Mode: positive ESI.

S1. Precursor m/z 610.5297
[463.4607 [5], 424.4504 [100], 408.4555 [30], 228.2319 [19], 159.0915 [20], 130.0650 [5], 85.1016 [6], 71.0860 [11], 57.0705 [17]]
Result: Ion C39H68N3O2+; neutral C39H67N3O2, RDBE 8; structure open. Retention time: 371 s.
Assigned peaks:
424.4504 = C28H58NO+ (C11H10N2O lost)
408.4555 = C28H58N+
228.2319 = C14H30NO+
159.0915 = C10H11N2+
130.0650 = C9H8N+
85.1016 = C6H13+
71.0860 = C5H11+
57.0705 = C4H9+

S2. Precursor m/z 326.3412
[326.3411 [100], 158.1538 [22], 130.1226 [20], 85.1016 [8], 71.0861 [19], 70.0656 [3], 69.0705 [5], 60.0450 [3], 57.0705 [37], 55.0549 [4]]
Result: C21H44NO+; most likely C21H43NO as [M+H]+. No structure assigned. Retention time: 371 s.
Assigned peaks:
326.3411 = C21H44NO+ precursor
158.1538 = C9H20NO+ (C12H24 lost)
130.1226 = C7H16NO+ (C14H28 lost)
85.1016 = C6H13+
71.0861 = C5H11+
70.0656 = C4H8N+
69.0705 = C5H9+
60.0450 = C2H6NO+
57.0705 = C4H9+
55.0549 = C4H7+

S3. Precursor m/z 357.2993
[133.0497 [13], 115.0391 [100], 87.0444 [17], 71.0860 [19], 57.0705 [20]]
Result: C21H41O4+; most likely C21H40O4 as [M+H]+. No structure assigned. Likely class: Fatty Acyls. Retention time: 378 s.
Chance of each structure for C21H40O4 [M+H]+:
bis(2-ethylhexyl) pentanedioate, CCCCC(CC)COC(=O)CCCC(=O)OCC(CC)CCCC: 14%
bis(2-ethylhexyl) 2-methylbutanedioate, CCCCC(CC)COC(=O)CC(C)C(=O)OCC(CC)CCCC: 3%
other: 83%
Assigned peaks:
133.0497 = C5H9O4+
115.0391 = C5H7O3+
87.0444 = C4H7O2+
71.0860 = C5H11+
57.0705 = C4H9+

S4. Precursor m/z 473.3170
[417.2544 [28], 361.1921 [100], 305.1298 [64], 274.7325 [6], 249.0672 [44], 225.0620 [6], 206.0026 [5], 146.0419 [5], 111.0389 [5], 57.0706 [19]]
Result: C29H46O3P+; most likely C29H45O3P as [M+H]+. No structure assigned. Likely class: Benzene and substituted derivatives. Retention time: 381 s.
Chance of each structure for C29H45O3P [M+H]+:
CC(C)(C)c1ccc(OP(C)(=O)Oc2ccc(C(C)(C)C)cc2C(C)(C)C)c(C(C)(C)C)c1: 25%
bis(2,4-ditert-butylphenyl) methyl phosphite, COP(Oc1ccc(C(C)(C)C)cc1C(C)(C)C)Oc1ccc(C(C)(C)C)cc1C(C)(C)C: 14%
Cc1cc(C(C)(C)C)c(OP(O)Oc2ccc(C(C)(C)C)cc2C(C)(C)C)c(C(C)(C)C)c1: 11%
other: 50%
Assigned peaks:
417.2544 = C25H38O3P+ (C4H8 lost)
361.1921 = C21H30O3P+ (C8H16 lost)
305.1298 = C17H22O3P+ (C12H24 lost)
249.0672 = C13H14O3P+
57.0706 = C4H9+

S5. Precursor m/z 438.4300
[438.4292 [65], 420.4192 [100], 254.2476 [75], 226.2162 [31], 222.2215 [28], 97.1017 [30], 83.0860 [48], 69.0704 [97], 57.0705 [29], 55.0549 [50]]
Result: The ion is C28H56NO2+. Retention time: 387 s.
Assigned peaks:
438.4292 = C28H56NO2+ precursor
420.4192 = C28H54NO+ (H2O lost)
254.2476 = C16H32NO+ (C12H24O lost)
226.2162 = C14H28NO+
222.2215 = C15H28N+
97.1017 = C7H13+
83.0860 = C6H11+
69.0704 = C5H9+
57.0705 = C4H9+
55.0549 = C4H7+

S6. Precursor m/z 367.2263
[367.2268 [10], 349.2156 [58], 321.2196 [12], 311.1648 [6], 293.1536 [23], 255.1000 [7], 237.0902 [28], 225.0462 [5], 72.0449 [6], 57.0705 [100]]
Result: The ion is C24H31O3+. Retention time: 392 s.
Assigned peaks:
367.2268 = C24H31O3+ precursor
349.2156 = C24H29O2+ (H2O lost)
311.1648 = C20H23O3+ (C4H8 lost)
293.1536 = C20H21O2+ (C4H10O lost)
237.0902 = C16H13O2+ (C8H18O lost)
57.0705 = C4H9+

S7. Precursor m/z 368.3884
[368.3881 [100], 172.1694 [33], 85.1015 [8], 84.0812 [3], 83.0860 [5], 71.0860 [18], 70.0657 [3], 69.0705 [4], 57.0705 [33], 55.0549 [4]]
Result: C24H50NO+; most likely C24H49NO as [M+H]+. No structure assigned. Retention time: 397 s.
Assigned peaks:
368.3881 = C24H50NO+ precursor
172.1694 = C10H22NO+ (C14H28 lost)
85.1015 = C6H13+
84.0812 = C5H10N+
83.0860 = C6H11+
71.0860 = C5H11+
70.0657 = C4H8N+
69.0705 = C5H9+
57.0705 = C4H9+
55.0549 = C4H7+

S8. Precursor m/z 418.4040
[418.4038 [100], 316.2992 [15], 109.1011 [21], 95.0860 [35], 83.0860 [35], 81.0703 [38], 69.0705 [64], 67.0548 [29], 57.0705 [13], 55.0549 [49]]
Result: The ion is C28H52NO+. Retention time: 399 s.
Assigned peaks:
418.4038 = C28H52NO+ precursor
316.2992 = C22H38N+ (C6H14O lost)
109.1011 = C8H13+
95.0860 = C7H11+
83.0860 = C6H11+
81.0703 = C6H9+
69.0705 = C5H9+
67.0548 = C5H7+
57.0705 = C4H9+
55.0549 = C4H7+

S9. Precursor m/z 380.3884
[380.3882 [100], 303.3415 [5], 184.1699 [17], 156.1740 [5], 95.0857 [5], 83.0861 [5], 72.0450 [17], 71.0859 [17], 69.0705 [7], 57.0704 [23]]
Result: The ion is C25H50NO+. Retention time: 400 s.
Assigned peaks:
380.3882 = C25H50NO+ precursor
184.1699 = C11H22NO+ (C14H28 lost)
156.1740 = C10H22N+
95.0857 = C7H11+
83.0861 = C6H11+
72.0450 = C3H6NO+
71.0859 = C5H11+
69.0705 = C5H9+
57.0704 = C4H9+

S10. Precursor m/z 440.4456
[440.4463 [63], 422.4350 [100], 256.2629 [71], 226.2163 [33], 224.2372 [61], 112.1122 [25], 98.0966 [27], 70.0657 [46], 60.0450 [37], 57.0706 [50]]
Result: The ion is C28H58NO2+. Retention time: 404 s.
Assigned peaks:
440.4463 = C28H58NO2+ precursor
422.4350 = C28H56NO+ (H2O lost)
256.2629 = C16H34NO+ (C12H24O lost)
226.2163 = C14H28NO+
224.2372 = C15H30N+
112.1122 = C7H14N+
98.0966 = C6H12N+
70.0657 = C4H8N+
60.0450 = C2H6NO+
57.0706 = C4H9+

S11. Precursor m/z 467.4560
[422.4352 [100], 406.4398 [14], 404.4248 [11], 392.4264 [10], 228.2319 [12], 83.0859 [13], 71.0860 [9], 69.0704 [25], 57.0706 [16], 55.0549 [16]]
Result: The ion is C29H59N2O2+. Retention time: 410 s.
Assigned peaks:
422.4352 = C28H56NO+ (CH3NO lost)
406.4398 = C28H56N+ (CH3NO2 lost)
404.4248 = C28H54N+ (CH5NO2 lost)
392.4264 = C27H54N+ (C2H5NO2 lost)
228.2319 = C14H30NO+
83.0859 = C6H11+
71.0860 = C5H11+
69.0704 = C5H9+
57.0706 = C4H9+
55.0549 = C4H7+

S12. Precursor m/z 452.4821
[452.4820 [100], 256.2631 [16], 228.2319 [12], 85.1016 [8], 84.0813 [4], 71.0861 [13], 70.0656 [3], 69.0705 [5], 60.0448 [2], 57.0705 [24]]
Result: C30H62NO+; most likely C30H61NO as [M+H]+. No structure assigned. Retention time: 412 s.
Chance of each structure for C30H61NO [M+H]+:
N,N-di(tetradecyl)acetamide, CCCCCCCCCCCCCCN(CCCCCCCCCCCCCC)C(C)=O: 7%
N-pentadecyl-N-tetradecylformamide, CCCCCCCCCCCCCCCN(C=O)CCCCCCCCCCCCCC: 4%
N-tetradecylhexadecanamide, CCCCCCCCCCCCCCCC(=O)NCCCCCCCCCCCCCC: 4%
other: 85%
Assigned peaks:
452.4820 = C30H62NO+ precursor
256.2631 = C16H34NO+ (C14H28 lost)
228.2319 = C14H30NO+
85.1016 = C6H13+
84.0813 = C5H10N+
71.0861 = C5H11+
70.0656 = C4H8N+
69.0705 = C5H9+
60.0448 = C2H6NO+
57.0705 = C4H9+

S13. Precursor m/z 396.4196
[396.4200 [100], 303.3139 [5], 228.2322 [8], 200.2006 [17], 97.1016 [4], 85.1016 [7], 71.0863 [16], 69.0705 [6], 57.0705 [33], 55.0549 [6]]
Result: C26H54NO+; most likely C26H53NO as [M+H]+. No structure assigned. Retention time: 421 s.
Assigned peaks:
396.4200 = C26H54NO+ precursor
228.2322 = C14H30NO+ (C12H24 lost)
200.2006 = C12H26NO+ (C14H28 lost)
97.1016 = C7H13+
85.1016 = C6H13+
71.0863 = C5H11+
69.0705 = C5H9+
57.0705 = C4H9+
55.0549 = C4H7+

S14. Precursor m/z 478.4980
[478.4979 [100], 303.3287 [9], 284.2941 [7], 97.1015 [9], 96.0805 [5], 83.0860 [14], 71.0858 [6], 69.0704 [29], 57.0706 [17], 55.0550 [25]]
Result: The ion is C32H64NO+. Retention time: 421 s.
Assigned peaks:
478.4979 = C32H64NO+ precursor
284.2941 = C18H38NO+ (C14H26 lost)
97.1015 = C7H13+
96.0805 = C6H10N+
83.0860 = C6H11+
71.0858 = C5H11+
69.0704 = C5H9+
57.0706 = C4H9+
55.0550 = C4H7+

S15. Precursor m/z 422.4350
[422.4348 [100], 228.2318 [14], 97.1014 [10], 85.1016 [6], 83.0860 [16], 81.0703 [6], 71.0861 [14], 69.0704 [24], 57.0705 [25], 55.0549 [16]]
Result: The ion is C28H56NO+. Retention time: 429 s.
Assigned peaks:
422.4348 = C28H56NO+ precursor
228.2318 = C14H30NO+ (C14H26 lost)
97.1014 = C7H13+
85.1016 = C6H13+
83.0860 = C6H11+
81.0703 = C6H9+
71.0861 = C5H11+
69.0704 = C5H9+
57.0705 = C4H9+
55.0549 = C4H7+

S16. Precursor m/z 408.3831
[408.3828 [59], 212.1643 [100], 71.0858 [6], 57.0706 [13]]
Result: The ion is C26H50NO2+. Retention time: 432 s.
Assigned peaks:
408.3828 = C26H50NO2+ precursor
212.1643 = C12H22NO2+ (C14H28 lost)
71.0858 = C5H11+
57.0706 = C4H9+

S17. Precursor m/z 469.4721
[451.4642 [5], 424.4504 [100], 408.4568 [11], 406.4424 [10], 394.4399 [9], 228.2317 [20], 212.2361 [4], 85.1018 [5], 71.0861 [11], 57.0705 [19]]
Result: C29H61N2O2+; most likely C29H60N2O2 as [M+H]+. No structure assigned. Likely class: Carboxylic acids and derivatives. Retention time: 434 s.
Assigned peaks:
424.4504 = C28H58NO+ (CH3NO lost)
408.4568 = C28H58N+ (CH3NO2 lost)
394.4399 = C27H56N+ (C2H5NO2 lost)
228.2317 = C14H30NO+
85.1018 = C6H13+
71.0861 = C5H11+
57.0705 = C4H9+

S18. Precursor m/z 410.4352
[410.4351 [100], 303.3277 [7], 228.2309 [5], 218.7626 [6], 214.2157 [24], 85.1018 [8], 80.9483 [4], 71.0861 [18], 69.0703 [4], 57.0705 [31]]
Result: C27H56NO+; most likely C27H55NO as [M+H]+. No structure assigned. Retention time: 439 s.
Assigned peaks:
410.4351 = C27H56NO+ precursor
85.1018 = C6H13+
71.0861 = C5H11+
69.0703 = C5H9+
57.0705 = C4H9+

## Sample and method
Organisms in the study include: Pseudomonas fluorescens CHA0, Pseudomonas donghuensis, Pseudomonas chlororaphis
Mass spectrometer: Q Exactive HF
Study design: Three plant-growth-promoting Pseudomonas strains and their Tn5 mutants were extracted with dichloromethane and profiled by LC-MS/MS. The design compares mutants with wild types to identify metabolites controlled by the GacS/GacA two-component system.
Preparation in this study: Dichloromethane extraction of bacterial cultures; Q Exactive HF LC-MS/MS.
Extract: dichloromethane
Data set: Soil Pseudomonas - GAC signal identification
